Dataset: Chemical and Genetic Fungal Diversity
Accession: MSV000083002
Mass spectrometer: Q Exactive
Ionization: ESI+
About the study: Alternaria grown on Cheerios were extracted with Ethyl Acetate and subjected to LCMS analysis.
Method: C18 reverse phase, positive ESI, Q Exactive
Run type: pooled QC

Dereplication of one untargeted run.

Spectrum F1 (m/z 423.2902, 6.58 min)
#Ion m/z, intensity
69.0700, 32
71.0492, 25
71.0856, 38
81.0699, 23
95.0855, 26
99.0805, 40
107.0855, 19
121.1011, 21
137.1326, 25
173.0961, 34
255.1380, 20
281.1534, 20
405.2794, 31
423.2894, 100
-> Composition C28H39O3+; not identified further. (p = 0.99).
Fragment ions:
69.0700 C5H9+
71.0492 C4H7O+
71.0856 C5H11+
81.0699 C6H9+
95.0855 C7H11+
99.0805 C6H11O+
107.0855 C8H11+
121.1011 C9H13+
137.1326 C10H17+
173.0961 C12H13O+
255.1380 C17H19O2+
281.1534 C19H21O2+
405.2794 C28H37O2+ (loss of H2O)
423.2894 C28H39O3+ precursor

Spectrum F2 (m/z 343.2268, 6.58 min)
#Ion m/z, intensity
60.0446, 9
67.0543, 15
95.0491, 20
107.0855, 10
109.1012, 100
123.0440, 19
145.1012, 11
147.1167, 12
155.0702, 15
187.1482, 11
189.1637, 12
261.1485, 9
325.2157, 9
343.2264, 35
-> Composition C22H31O3+; not identified further. Likely class: Prenol lipids. (p = 1.00).
Fragment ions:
67.0543 C5H7+
95.0491 C6H7O+
107.0855 C8H11+
109.1012 C8H13+
123.0440 C7H7O2+
145.1012 C11H13+
147.1167 C11H15+
155.0702 C8H11O3+
187.1482 C14H19+
189.1637 C14H21+
261.1485 C16H21O3+ (loss of C6H10)
325.2157 C22H29O2+ (loss of H2O)
343.2264 C22H31O3+ precursor

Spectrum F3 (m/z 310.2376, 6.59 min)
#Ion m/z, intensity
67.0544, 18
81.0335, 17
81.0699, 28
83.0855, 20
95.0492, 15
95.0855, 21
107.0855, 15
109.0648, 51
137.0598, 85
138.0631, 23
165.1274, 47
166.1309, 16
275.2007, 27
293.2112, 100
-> Composition C18H32NO3+; not identified further. (p = 0.99).
Fragment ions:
67.0544 C5H7+
81.0335 C5H5O+
81.0699 C6H9+
83.0855 C6H11+
95.0492 C6H7O+
95.0855 C7H11+
107.0855 C8H11+
109.0648 C7H9O+
137.0598 C8H9O2+
165.1274 C11H17O+
275.2007 C18H27O2+ (loss of H2O + NH3)
293.2112 C18H29O3+ (loss of NH3)

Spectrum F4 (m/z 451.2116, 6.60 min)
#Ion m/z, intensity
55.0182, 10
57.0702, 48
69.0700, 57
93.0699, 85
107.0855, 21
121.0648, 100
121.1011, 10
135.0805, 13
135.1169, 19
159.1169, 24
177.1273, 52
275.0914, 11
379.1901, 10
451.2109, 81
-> Composition C27H31O6+; not identified further. (p = 0.93).
Fragment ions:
55.0182 C3H3O+
57.0702 C4H9+
69.0700 C5H9+
93.0699 C7H9+
107.0855 C8H11+
121.0648 C8H9O+
121.1011 C9H13+
135.0805 C9H11O+
135.1169 C10H15+
159.1169 C12H15+
177.1273 C12H17O+
275.0914 C15H15O5+
379.1901 C24H27O4+ (loss of C3H4O2)
451.2109 C27H31O6+ precursor

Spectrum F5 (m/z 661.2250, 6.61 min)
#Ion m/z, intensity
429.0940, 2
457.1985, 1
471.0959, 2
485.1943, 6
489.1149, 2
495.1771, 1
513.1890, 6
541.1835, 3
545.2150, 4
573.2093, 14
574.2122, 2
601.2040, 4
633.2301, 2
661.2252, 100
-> [M+Na]+ of C34H38O12; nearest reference CC1CCCC2(C=C3C(=CO2)C(=O)C(C)(OC(C)=O)C(=O)C3=C2C(=O)C(C)(OC(C)=O)C(=O)C3=COC4(CCCC(C)O4)CC32)O1, or a close isomer.
Fragment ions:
429.0940 C23H18NaO7+
457.1985 C27H30NaO5+
485.1943 C28H30NaO6+
489.1149 C25H22NaO9+
495.1771 C29H28NaO6+
513.1890 C29H30NaO7+
541.1835 C30H30NaO8+
545.2150 C30H34NaO8+
573.2093 C31H34NaO9+ (loss of C3H4O3)
601.2040 C32H34NaO10+ (loss of C2H4O2)
633.2301 C33H38NaO11+ (loss of CO)
661.2252 C34H38NaO12+ precursor

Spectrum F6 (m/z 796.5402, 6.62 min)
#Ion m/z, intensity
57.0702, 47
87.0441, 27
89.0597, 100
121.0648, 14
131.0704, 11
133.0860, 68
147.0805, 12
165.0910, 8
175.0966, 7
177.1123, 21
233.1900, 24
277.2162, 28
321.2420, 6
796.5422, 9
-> Ion C40H78NO14+, likely [M+NH4]+ of C40H74O14; structure open. Likely class: Benzene and substituted derivatives. (p = 0.98).
Fragment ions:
57.0702 C4H9+
87.0441 C4H7O2+
89.0597 C4H9O2+
121.0648 C8H9O+
131.0704 C6H11O3+
133.0860 C6H13O3+
147.0805 C10H11O+
165.0910 C10H13O2+
175.0966 C8H15O4+
177.1123 C8H17O4+
233.1900 C16H25O+
277.2162 C18H29O2+
321.2420 C20H33O3+
796.5422 C40H78NO14+ precursor
Candidates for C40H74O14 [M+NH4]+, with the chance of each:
Triton X-100.13, CC(C)(C)CC(C)(C)c1ccc(OCCOCCOCCOCCOCCOCCOCCOCCOCCOCCOCCOCCOCCO)cc1 (48%)
CCCCCCCCc1ccc(OCCOCCOCCOCCOCCOCCOCCOCCOCCOCCOCCOCCOCCO)cc1 (15%)
other (37%)

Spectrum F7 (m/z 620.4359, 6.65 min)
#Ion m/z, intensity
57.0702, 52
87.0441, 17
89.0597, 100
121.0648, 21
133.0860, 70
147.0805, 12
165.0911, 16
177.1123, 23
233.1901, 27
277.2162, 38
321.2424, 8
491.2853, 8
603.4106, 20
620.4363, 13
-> Level 3: related to the [M+NH4]+ ion of Nonoxynol-9, CCCCCCCCCc1ccc(OCCOCCOCCOCCOCCOCCOCCOCCOCCO)cc1, with -CH2 (-14.0157 Da). 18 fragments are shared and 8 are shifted. Ion C32H62NO10+, neutral C32H58O10. Likely change: one CH2 fewer (demethylated form or lower homolog). The link is tentative.
Fragment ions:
57.0702 C4H9+
87.0441 C4H7O2+
89.0597 C4H9O2+
121.0648 C8H9O+
133.0860 C6H13O3+
147.0805 C10H11O+
165.0911 C10H13O2+
177.1123 C8H17O4+
233.1901 C16H25O+
277.2162 C18H29O2+
321.2424 C20H33O3+
491.2853 C24H43O10+
603.4106 C32H59O10+ (loss of NH3)
620.4363 C32H62NO10+ precursor

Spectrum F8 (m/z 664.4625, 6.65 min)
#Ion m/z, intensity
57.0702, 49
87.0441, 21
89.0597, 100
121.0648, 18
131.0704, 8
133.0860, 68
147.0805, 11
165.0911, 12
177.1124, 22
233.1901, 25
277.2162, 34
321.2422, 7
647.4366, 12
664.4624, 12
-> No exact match. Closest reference: Nonoxynol-9, CCCCCCCCCc1ccc(OCCOCCOCCOCCOCCOCCOCCOCCOCCO)cc1 ([M+NH4]+ 634.4525), shifted by +30.0106 (+CH2O). 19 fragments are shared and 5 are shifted. Formula C34H62O11, [M+NH4]+. Treat the relationship as a lead only.
Fragment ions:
57.0702 C4H9+
87.0441 C4H7O2+
89.0597 C4H9O2+
121.0648 C8H9O+
131.0704 C6H11O3+
133.0860 C6H13O3+
147.0805 C10H11O+
165.0911 C10H13O2+
177.1124 C8H17O4+
277.2162 C18H29O2+
321.2422 C20H33O3+
647.4366 C34H63O11+ (loss of NH3)
664.4624 C34H66NO11+ precursor

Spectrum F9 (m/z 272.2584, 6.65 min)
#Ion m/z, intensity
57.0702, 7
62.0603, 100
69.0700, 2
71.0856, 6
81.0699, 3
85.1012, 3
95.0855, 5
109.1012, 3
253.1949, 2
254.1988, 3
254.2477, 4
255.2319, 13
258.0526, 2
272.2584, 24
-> NAE 14:0, C16H33NO2, [M+H]+; N-acylethanolamine by its class-specific fragments. Branching and the place of the chain on the backbone are not determined.
Fragment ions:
57.0702 C4H9+
62.0603 C2H8NO+
71.0856 C5H11+
95.0855 C7H11+
254.2477 C16H32NO+ (loss of H2O)
255.2319 C16H31O2+ (loss of NH3)
272.2584 C16H34NO2+ precursor

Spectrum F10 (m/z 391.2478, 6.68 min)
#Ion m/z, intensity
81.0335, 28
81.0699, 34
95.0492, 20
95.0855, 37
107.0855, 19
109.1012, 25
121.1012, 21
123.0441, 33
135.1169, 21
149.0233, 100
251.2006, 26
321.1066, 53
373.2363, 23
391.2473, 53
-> Composition C23H35O5+; not identified further. (p = 0.98).
Fragment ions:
81.0335 C5H5O+
81.0699 C6H9+
95.0492 C6H7O+
95.0855 C7H11+
107.0855 C8H11+
109.1012 C8H13+
121.1012 C9H13+
123.0441 C7H7O2+
135.1169 C10H15+
149.0233 C8H5O3+
251.2006 C16H27O2+
373.2363 C23H33O4+ (loss of H2O)
391.2473 C23H35O5+ precursor

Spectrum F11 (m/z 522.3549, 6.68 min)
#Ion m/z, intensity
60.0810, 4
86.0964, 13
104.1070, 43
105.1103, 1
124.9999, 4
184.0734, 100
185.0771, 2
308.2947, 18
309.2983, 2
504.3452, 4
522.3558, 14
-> [M+H]+ of LPC 18:1, C26H52NO7P (rule-based lipid annotation).
Fragment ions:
86.0964 C5H12N+
104.1070 C5H14NO+
124.9999 C2H6O4P+
184.0734 C5H15NO4P+
308.2947 C20H38NO+
522.3558 C26H53NO7P+ precursor

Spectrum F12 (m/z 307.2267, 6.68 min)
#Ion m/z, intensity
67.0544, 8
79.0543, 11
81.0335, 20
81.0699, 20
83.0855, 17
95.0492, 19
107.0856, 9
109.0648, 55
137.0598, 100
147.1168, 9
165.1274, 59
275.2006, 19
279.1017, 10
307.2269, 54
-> Composition C19H31O3+; not identified further. (p = 1.00).
Fragment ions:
67.0544 C5H7+
79.0543 C6H7+
81.0335 C5H5O+
81.0699 C6H9+
83.0855 C6H11+
95.0492 C6H7O+
107.0856 C8H11+
109.0648 C7H9O+
137.0598 C8H9O2+
147.1168 C11H15+
165.1274 C11H17O+
275.2006 C18H27O2+ (loss of CH4O)
307.2269 C19H31O3+ precursor
